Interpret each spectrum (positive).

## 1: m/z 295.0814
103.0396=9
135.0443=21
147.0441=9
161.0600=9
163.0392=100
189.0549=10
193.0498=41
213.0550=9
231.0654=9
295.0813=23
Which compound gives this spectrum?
Ion formula C14H15O7+; adduct and structure open. (p = 1.00). Energy setting: 27.5.

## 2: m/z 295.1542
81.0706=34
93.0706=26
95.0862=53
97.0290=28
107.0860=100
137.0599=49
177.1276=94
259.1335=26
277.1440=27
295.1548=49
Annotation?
Ion formula C16H23O5+; adduct and structure open. (p = 0.99). Energy setting: 27.5.

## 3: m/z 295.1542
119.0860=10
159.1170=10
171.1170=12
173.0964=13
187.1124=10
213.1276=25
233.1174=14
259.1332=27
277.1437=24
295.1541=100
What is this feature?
Likely formula C16H22O5 ([M+H]+, ion C16H23O5+). (p = 0.84). Energy setting: 27.5.

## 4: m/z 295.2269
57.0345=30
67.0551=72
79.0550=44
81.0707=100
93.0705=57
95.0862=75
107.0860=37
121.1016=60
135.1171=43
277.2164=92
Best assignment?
Ion formula C18H31O3+; adduct and structure open. (p = 1.00). Energy setting: 27.5.

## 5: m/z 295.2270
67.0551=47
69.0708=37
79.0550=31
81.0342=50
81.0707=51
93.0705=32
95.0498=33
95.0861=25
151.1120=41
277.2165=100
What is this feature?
Ion formula C18H31O3+; adduct and structure open. (p = 1.00). Energy setting: 27.5.

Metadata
Study organism: Melia azedarach
Mass spectrometer: Q Exactive
Data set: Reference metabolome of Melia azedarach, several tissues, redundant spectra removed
